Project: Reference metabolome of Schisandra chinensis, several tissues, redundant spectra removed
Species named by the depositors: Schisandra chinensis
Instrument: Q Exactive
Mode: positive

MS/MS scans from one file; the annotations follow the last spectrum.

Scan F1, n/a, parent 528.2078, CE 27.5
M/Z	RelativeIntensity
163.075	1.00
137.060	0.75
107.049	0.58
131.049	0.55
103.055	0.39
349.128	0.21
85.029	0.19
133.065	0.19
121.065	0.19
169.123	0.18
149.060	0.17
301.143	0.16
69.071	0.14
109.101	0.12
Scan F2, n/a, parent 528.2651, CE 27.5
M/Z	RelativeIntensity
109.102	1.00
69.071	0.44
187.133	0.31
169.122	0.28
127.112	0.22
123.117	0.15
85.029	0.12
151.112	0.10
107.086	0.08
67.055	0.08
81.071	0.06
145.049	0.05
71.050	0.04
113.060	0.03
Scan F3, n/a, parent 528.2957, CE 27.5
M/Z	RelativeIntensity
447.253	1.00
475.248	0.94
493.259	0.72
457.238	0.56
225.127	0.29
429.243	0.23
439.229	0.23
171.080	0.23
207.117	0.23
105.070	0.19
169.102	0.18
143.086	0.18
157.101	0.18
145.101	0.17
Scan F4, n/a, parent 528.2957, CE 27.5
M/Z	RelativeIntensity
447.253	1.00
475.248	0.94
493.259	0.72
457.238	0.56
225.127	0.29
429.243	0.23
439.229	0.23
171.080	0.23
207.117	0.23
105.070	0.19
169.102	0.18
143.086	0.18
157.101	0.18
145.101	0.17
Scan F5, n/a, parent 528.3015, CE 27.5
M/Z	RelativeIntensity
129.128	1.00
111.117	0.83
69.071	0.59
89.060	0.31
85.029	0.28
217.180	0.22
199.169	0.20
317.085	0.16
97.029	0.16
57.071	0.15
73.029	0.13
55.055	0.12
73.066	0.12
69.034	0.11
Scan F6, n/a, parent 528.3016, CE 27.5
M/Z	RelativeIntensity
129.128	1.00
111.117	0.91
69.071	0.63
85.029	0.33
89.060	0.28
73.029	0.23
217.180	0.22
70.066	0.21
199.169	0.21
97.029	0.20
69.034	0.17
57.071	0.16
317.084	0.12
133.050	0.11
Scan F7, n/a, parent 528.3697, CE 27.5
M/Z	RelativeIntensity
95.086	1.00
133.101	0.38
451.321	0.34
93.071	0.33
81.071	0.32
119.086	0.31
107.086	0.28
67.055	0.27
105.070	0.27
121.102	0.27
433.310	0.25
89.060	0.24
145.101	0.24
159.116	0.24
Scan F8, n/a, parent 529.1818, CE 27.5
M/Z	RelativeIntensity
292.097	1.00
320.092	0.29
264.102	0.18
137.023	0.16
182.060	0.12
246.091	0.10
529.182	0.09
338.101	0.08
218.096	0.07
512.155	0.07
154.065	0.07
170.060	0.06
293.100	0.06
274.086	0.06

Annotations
F1 (528.2078): Main product ions: 163.075 C10H11O2+, 137.060 C8H9O2+. Likely formula C24H30O12 ([M+NH4]+, ion C24H34NO12+). Confidence 0.93.
F2 (528.2651): Likely formula C22H38O13 ([M+NH4]+, ion C22H42NO13+).
F3 (528.2957): Likely formula C30H38O7 ([M+NH4]+, ion C30H42NO7+).
F4 (528.2957): Likely formula C30H38O7 ([M+NH4]+, ion C30H42NO7+).
F5 (528.3015): Likely formula C23H42O12 ([M+NH4]+, ion C23H46NO12+). Confidence 0.95.
F6 (528.3016): Peaks explained: 129.128 C8H17O+, 111.117 C8H15+, 85.029 C4H5O2+, 69.071 C5H9+. The ion is C23H46NO12+. Confidence 0.95.
F7 (528.3697): Likely formula C32H46O5 ([M+NH4]+, ion C32H50NO5+).
F8 (529.1818): Fragments: 320.092 C19H14NO4+, 292.097 C18H14NO3+. Formula only (level 4): C26H28N2O10, [M+H]+.
